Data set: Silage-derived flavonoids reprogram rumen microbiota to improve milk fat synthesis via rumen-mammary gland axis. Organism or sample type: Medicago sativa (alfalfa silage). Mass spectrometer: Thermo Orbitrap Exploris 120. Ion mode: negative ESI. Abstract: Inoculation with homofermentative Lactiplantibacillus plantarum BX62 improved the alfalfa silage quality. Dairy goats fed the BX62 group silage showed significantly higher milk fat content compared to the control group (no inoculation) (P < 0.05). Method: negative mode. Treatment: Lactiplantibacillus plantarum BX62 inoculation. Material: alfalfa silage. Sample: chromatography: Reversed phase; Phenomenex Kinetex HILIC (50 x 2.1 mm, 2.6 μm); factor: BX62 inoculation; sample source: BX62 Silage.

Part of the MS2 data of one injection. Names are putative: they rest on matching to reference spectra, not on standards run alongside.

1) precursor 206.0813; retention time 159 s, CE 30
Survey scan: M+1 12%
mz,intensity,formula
58.0296,338,C2H4NO-
70.0296,163,C3H4NO-
72.0088,16,
91.0550,303,C7H7- from *Cc1ccccc1
92.0582,14,
103.0550,17,
147.0447,246,C9H7O2- from *C(Cc1ccccc1)C(=O)O
148.0480,16,
162.0918,17,
164.0710,999,C9H10NO2- (loss of C2H2O)
165.0747,65,
206.0815,574,C11H12NO3- precursor
Interpretation: [M-H]- of N-acetylphenylalanine (C11H13NO3); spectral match. CC(=O)NC(Cc1ccccc1)C(=O)O

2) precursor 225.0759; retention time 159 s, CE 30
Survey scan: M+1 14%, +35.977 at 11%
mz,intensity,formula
59.0137,32,
96.9598,17,
109.0291,31,
110.0322,27,
137.0238,20,
150.0013,16,
165.0187,125,C8H5O4- (loss of C3H8O)
167.0342,24,
180.0421,759,C9H8O4-•
181.0462,59,
195.0311,187,
195.0654,999,C10H11O4- (loss of CH2O)
196.0688,76,
207.0292,33,
210.0010,23,
210.0526,657,C10H10O5-•
211.0560,52,
225.0759,504,C11H13O5- precursor
Interpretation: Likely formula C11H14O5 ([M-H]-, ion C11H13O5-). Likely class: Organooxygen compounds. (p = 0.99).
Chance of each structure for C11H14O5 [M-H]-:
COc1cc(C(=O)CCO)cc(OC)c1O: 16%
COc1cc(C(=O)CCO)cc(CO)c1O: 3%
3-hydroxy-1-(2-hydroxy-4,5-dimethoxyphenyl)propan-1-one, COc1cc(O)c(C(=O)CCO)cc1OC: 3%
other: 78%

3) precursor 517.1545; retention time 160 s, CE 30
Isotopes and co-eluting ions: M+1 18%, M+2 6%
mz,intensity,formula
59.0136,73,C2H3O2-
89.0241,44,C3H5O3-
108.0213,32,
109.0291,44,C6H5O2-
113.0241,38,C5H5O3-
117.0552,89,C5H9O3-
149.0602,32,C9H9O2-
152.0109,470,C7H4O4-•
153.0175,34,
249.0604,68,C9H13O8-
267.0857,52,C13H15O6-
399.0914,539,C17H19O11-
400.0949,60,
417.1020,240,C17H21O12-
418.1051,30,
459.1127,187,C19H23O13- (loss of C3H6O)
499.1437,102,C22H27O13- (loss of H2O)
517.1533,999,C22H29O14- precursor
Interpretation: Likely formula C22H30O14 ([M-H]-, ion C22H29O14-). Likely class: Organooxygen compounds. (p = 0.98).
Chance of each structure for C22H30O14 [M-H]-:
CC(C)(O)CC(=O)OCC1(O)COC(OC2C(Oc3ccc(O)c(C(=O)O)c3)OCC(O)C2O)C1O (in silico): 21%
other: 79%

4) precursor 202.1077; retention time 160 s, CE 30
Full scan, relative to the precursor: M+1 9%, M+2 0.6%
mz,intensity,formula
59.0136,14,C2H3O2-
73.0292,11,C3H5O2-
87.0447,12,C4H7O2-
88.0402,7,
114.0921,37,C6H12NO- (loss of C3H4O3)
130.0869,148,C6H12NO2- (loss of C3H4O2)
131.0900,5,
140.1075,24,C8H14NO- (loss of CH2O3)
141.0915,10,C8H13O2- (loss of CH3NO2)
141.9356,7,
143.0709,23,C7H11O3- (loss of C2H5NO)
156.1027,9,C8H14NO2- (loss of CH2O2)
158.1180,187,C8H16NO2- (loss of CO2)
159.1218,9,
202.1076,999,C9H16NO4- precursor
Interpretation: Ion formula C9H16NO4-; adduct and structure open. (p = 1.00)

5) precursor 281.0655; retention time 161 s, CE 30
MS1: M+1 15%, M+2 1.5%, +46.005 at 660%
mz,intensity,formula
87.0085,12,
105.0189,20,
134.0368,88,
149.0603,87,C9H9O2-
178.0265,150,C9H6O4-•
179.0297,10,
193.0497,999,C10H9O4- (loss of C3H4O3)
194.0532,72,
281.0679,13,C13H13O7- precursor
Interpretation: Likely formula C13H14O7 ([M-H]-, ion C13H13O7-). Likely class: Cinnamic acids and derivatives. (p = 0.99)

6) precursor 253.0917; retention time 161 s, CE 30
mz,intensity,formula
59.0136,999,C2H3O2-
60.0169,17,
87.0084,460,C3H3O3-
103.0033,479,C3H3O4-
112.9877,15,
121.0290,706,C7H5O2-
122.0322,41,
123.0813,10,
130.9980,240,C4H3O5-
Interpretation: Ion formula C9H17O8-; adduct and structure open. (p = 0.99)

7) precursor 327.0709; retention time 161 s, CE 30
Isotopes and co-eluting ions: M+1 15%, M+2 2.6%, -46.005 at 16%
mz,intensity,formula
55.0187,15,
57.0343,163,C3H5O-
71.0137,21,
73.0293,17,
75.0085,13,
83.0136,27,
85.0292,999,C4H5O2-
86.0325,25,
101.0240,54,C4H5O3-
111.0084,184,C5H3O3-
121.0291,149,C7H5O2-
129.0189,427,C5H5O4-
130.0219,14,
161.0451,33,
177.0399,11,
187.0238,15,
205.0346,150,C7H9O7-
327.0711,28,C14H15O9- precursor
Interpretation: Ion formula C14H15O9-; adduct and structure open. (p = 0.99)

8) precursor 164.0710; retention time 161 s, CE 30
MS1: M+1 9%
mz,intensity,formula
72.0088,346,C2H2NO2- (loss of C7H8)
91.0550,61,C7H7- (loss of C2H3NO2)
103.0549,153,C8H7- (loss of CH3NO2)
121.0290,18,
147.0445,984,C9H7O2- (loss of NH3)
148.0480,49,
164.0710,999,C9H10NO2- precursor
Interpretation: Ion formula C9H10NO2-; adduct and structure open. Possibly formed in the source. (p = 1.00)

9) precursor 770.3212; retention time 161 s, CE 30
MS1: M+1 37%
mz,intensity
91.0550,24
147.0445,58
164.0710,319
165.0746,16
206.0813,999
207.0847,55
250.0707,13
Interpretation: Unknown.

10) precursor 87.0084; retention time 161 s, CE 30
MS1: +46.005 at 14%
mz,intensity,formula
41.0032,45,C2HO- (loss of CH2O2)
41.9983,18,
43.0188,115,C2H3O- (loss of CO2)
44.0140,12,
44.0223,5,
57.0344,8,
59.0137,13,C2H3O2- (loss of CO)
70.0378,9,
87.0085,999,C3H3O3- precursor
Interpretation: Ion formula C3H3O3-; adduct and structure open. (p = 1.00)

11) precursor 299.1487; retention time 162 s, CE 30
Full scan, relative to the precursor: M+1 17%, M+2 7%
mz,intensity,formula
59.0136,127,C2H3O2-
130.0870,17,
149.0968,15,
153.0918,17,
165.1278,203,C11H17O-
166.1314,19,
193.1224,15,
195.1382,95,C12H19O2-
211.1333,22,
225.1123,14,
227.1395,19,
239.1279,294,C13H19O4- (loss of C2H4O2)
240.1316,31,
255.1228,15,
256.1255,26,
257.1383,999,C13H21O5- (loss of C2H2O)
258.1418,109,
299.1490,244,C15H23O6- precursor
Interpretation: Ion formula C15H23O6-; adduct and structure open. (p = 1.00)

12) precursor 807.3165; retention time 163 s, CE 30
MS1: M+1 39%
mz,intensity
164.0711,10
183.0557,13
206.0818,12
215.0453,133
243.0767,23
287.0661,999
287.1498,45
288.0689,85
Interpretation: Unassigned.

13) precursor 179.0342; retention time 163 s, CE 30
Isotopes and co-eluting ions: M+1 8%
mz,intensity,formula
75.0084,16,
109.0291,39,
134.0371,11,
135.0446,999,C8H7O2- (loss of CO2)
136.0481,49,
179.0344,414,C9H7O4- precursor
Interpretation: Ion formula C9H7O4-; adduct and structure open. Possibly formed in the source. (p = 1.00)

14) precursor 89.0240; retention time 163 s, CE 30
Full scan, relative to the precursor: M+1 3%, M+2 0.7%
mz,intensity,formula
41.0031,20,C2HO- (loss of CH4O2)
43.0188,183,C2H3O- (loss of CH2O2)
60.9928,6,
71.0136,10,C3H3O2- (loss of H2O)
87.0084,7,
89.0241,999,C3H5O3- precursor
Interpretation: Ion formula C3H5O3-; adduct and structure open. (p = 1.00)

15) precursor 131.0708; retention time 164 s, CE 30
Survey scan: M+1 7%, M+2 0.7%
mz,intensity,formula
59.0136,24,C2H3O2- (loss of C4H8O)
69.0344,9,
73.0293,32,C3H5O2- (loss of C3H6O)
85.0656,582,C5H9O- (loss of CH2O2)
86.0689,19,
88.0400,6,
113.0604,17,
129.0553,13,
131.0709,999,C6H11O3- precursor
Interpretation: Ion formula C6H11O3-; adduct and structure open. (p = 1.00)

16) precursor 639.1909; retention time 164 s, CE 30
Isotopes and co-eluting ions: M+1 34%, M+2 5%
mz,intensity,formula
71.0226,46,
75.0085,57,C2H3O3-
85.0292,59,C4H5O2-
113.0240,123,C5H5O3-
151.0396,60,C8H7O3-
165.0552,154,C9H9O3-
175.0398,50,C10H7O3-
193.0501,167,C10H9O4-
195.0654,60,C10H11O4-
206.0816,44,
249.0604,215,C9H13O8-
252.0850,46,
267.0691,90,
341.1015,76,C19H17O6-
381.1179,52,C18H21O9-
442.1093,54,C19H22O12-•
443.1172,74,C19H23O12-
639.1904,999,C29H35O16- precursor
Interpretation: Likely formula C29H36O16 ([M-H]-, ion C29H35O16-). Likely class: Lignan glycosides. (p = 0.98).
Chance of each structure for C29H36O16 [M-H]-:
COc1cc(C(O)C(CO)Oc2ccc(C=CC(=O)OCC(O)COC3OC(C(=O)O)C(O)C(O)C3O)cc2OC)ccc1O: 43%
other: 57%

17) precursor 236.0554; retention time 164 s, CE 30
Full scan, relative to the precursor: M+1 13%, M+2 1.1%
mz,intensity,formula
71.0137,12,
72.0089,51,C2H2NO2-
91.0550,36,
121.0291,66,C7H5O2-
147.0446,226,C9H7O2- (loss of C2H3NO3)
148.0478,12,
164.0710,999,C9H10NO2- (loss of C2O3)
165.0746,68,
192.0661,23,
236.0557,15,C11H10NO5- precursor
Interpretation: Ion formula C11H10NO5-; adduct and structure open. (p = 1.00)

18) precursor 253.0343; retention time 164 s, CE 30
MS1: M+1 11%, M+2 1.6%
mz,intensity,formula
59.0136,999,C2H3O2-
60.0170,18,
87.0084,457,C3H3O3-
88.0120,11,
103.0033,478,C3H3O4-
104.0069,12,
112.9877,12,
121.0290,677,C7H5O2-
122.0324,28,
130.9980,241,C4H3O5-
172.0976,11,
193.0701,19,
234.0737,30,
253.0341,20,C11H9O7- precursor
Interpretation: Ion formula C11H9O7-; adduct and structure open. (p = 1.00)

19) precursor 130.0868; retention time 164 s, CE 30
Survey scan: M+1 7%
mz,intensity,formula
59.0136,38,C2H3O2- (loss of C4H9N)
69.0344,8,
73.0292,38,C3H5O2- (loss of C3H7N)
84.0816,6,
85.0293,6,
85.0656,589,C5H9O- (loss of CH3NO)
113.0607,16,
130.0868,999,C6H12NO2- precursor
Interpretation: Ion formula C6H12NO2-; adduct and structure open. (p = 1.00)

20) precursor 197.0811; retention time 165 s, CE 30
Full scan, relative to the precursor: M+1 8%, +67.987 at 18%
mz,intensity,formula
59.0137,22,C2H3O2-
71.0136,8,
109.0652,8,
121.0291,18,
123.0082,10,
125.0967,246,C8H13O- (loss of C2O3)
126.1004,13,
135.0814,18,
138.0314,14,
153.0193,17,
153.0568,22,
153.0915,470,C9H13O2- (loss of CO2)
154.0951,29,
166.9979,19,
169.0867,45,C9H13O3- (loss of CO)
178.9978,36,
182.0215,77,
197.0811,999,C10H13O4- precursor
Interpretation: Likely formula C10H14O4 ([M-H]-, ion C10H13O4-). (p = 0.97)

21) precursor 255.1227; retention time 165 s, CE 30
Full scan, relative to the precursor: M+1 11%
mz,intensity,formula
59.0136,76,C2H3O2-
60.0170,14,
87.0083,24,C3H3O3-
103.0035,22,C3H3O4-
121.0293,28,C7H5O2-
122.0322,25,
130.0870,12,
138.0680,15,
141.0915,20,C8H13O2-
153.0915,158,C9H13O2-
179.1070,13,C11H15O2- (loss of C2H4O3)
182.0580,15,
191.1069,129,C12H15O2- (loss of CH2O2 + H2O)
192.1104,11,
211.0963,13,C11H15O4- (loss of C2H4O)
211.1319,17,
237.1120,12,C13H17O4- (loss of H2O)
255.1227,999,C13H19O5- precursor
Interpretation: Ion formula C13H19O5-; adduct and structure open. (p = 0.98)

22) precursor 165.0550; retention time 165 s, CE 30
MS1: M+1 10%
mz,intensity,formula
72.0089,71,
72.9929,150,C2HO3- (loss of C7H8)
74.0007,16,
91.0550,30,C7H7- (loss of C2H2O3)
103.0550,85,C8H7- (loss of CH2O3)
119.0498,170,C8H7O- (loss of CH2O2)
121.0290,16,
147.0446,999,C9H7O2- (loss of H2O)
148.0480,64,
165.0551,546,C9H9O3- precursor
Interpretation: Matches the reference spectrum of 3-phenyllactic acid. Formula C9H10O3, ion [M-H]-, structure O=C(O)C(O)Cc1ccccc1. Could also be Tropic acid (O=C(O)C(CO)c1ccccc1). Possibly an in-source product of 16.

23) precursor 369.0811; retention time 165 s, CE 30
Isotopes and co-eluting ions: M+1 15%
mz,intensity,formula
57.0344,89,
59.0137,31,
71.0137,26,
83.0135,24,
85.0292,683,C4H5O2-
96.9597,24,
101.0240,54,
111.0084,205,
119.0499,28,C8H7O-
129.0189,239,C5H5O4-
147.0296,23,C5H7O5-
163.0397,65,C9H7O3-
165.0555,37,
173.0448,24,
187.0242,22,
205.0345,336,C7H9O7-
223.0450,999,C7H11O8-
224.0486,45,
Interpretation: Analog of Coumaroyl + C6H9O8 (O=C(C=Cc1ccc(O)cc1)OC(C(=O)O)C(O)C(O)C(O)C(=O)O); mass difference +14.0157, +CH2. 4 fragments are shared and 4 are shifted. Likely C16H18O10, observed as [M-H]-. Treat the relationship as a lead only.

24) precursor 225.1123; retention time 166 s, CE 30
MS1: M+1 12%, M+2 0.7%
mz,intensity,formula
57.0343,19,
59.0136,999,C2H3O2-
60.0169,15,
83.0499,14,
95.0499,27,
109.0293,11,
110.0328,11,
147.0810,23,
163.1120,17,
165.0915,40,
166.0630,15,
181.1228,13,
210.0525,12,
225.1124,233,C12H17O4- precursor
Interpretation: Ion formula C12H17O4-; adduct and structure open. (p = 1.00)

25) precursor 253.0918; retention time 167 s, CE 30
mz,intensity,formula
59.0136,999,C2H3O2-
60.0170,15,
87.0084,431,C3H3O3-
89.0241,26,
103.0033,476,C3H3O4-
112.9877,16,
115.0033,37,
121.0291,684,C7H5O2-
122.0322,32,
130.9981,247,C4H3O5-
136.0399,209,
137.0238,15,
137.0434,36,
164.0704,23,
181.0500,49,C9H9O4- (loss of H8O4)
193.0709,23,
208.0608,19,
234.0735,14,
Interpretation: Ion formula C9H17O8-; adduct and structure open. (p = 0.99)

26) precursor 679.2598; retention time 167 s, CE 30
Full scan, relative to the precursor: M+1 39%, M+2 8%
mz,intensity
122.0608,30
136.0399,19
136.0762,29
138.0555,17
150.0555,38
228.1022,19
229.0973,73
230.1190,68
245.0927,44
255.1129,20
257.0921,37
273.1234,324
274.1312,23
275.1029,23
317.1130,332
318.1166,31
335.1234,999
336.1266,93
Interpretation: Not annotated.

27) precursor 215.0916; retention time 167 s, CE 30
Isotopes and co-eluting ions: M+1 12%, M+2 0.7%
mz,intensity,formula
59.0136,81,C2H3O2-
74.0244,6,
86.0244,12,
92.0506,8,
99.0085,16,
116.0501,8,
125.0968,143,C8H13O- (loss of C2H2O4)
126.1000,7,
130.0869,9,
135.0809,7,
153.0915,365,C9H13O2- (loss of CH2O3)
154.0959,22,
169.0867,48,C9H13O3- (loss of CH2O2)
171.1026,166,C9H15O3- (loss of CO2)
172.1067,9,
197.0811,617,C10H13O4- (loss of H2O)
198.0846,45,
215.0916,999,C10H15O5- precursor
Interpretation: Ion formula C10H15O5-; adduct and structure open. (p = 1.00)

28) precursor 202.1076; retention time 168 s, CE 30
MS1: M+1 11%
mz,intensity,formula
57.0344,16,C3H5O-
59.0136,12,C2H3O2-
71.0137,7,
73.0293,12,C3H5O2-
74.0245,12,C2H4NO2-
114.0920,37,C6H12NO- (loss of C3H4O3)
116.0715,8,
130.0869,131,C6H12NO2- (loss of C3H4O2)
131.0902,6,
140.1075,29,C8H14NO- (loss of CH2O3)
141.0917,17,C8H13O2- (loss of CH3NO2)
156.1022,9,C8H14NO2- (loss of CH2O2)
157.0866,19,C8H13O3- (loss of CH3NO)
158.1181,212,C8H16NO2- (loss of CO2)
159.1219,14,
172.0971,12,C8H14NO3- (loss of CH2O)
185.1177,10,
202.1077,999,C9H16NO4- precursor
Interpretation: Ion formula C9H16NO4-; adduct and structure open. (p = 1.00)

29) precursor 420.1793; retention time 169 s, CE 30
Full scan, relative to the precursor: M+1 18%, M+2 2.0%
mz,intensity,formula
71.0136,48,C3H3O2-
85.0404,71,C3H5N2O-
87.0561,51,C3H7N2O-
88.0401,47,C3H6NO2-
128.0348,580,C5H6NO3-
133.0687,85,C6H13OS-
152.0822,63,C7H10N3O-
157.0612,462,C6H9N2O3-
165.0550,45,C9H9O3-
179.0344,109,C9H7O4-
184.0482,41,
195.0658,43,C10H11O4-
196.0720,242,C8H10N3O3-
214.0828,51,C8H12N3O4-
268.0929,158,C11H14N3O5-
286.1033,370,C11H16N3O6-
402.1693,89,C17H28N3O6S- (loss of H2O)
420.1792,999,C17H30N3O7S- precursor
Interpretation: Likely formula C17H31N3O7S ([M-H]-, ion C17H30N3O7S-). (p = 0.84)
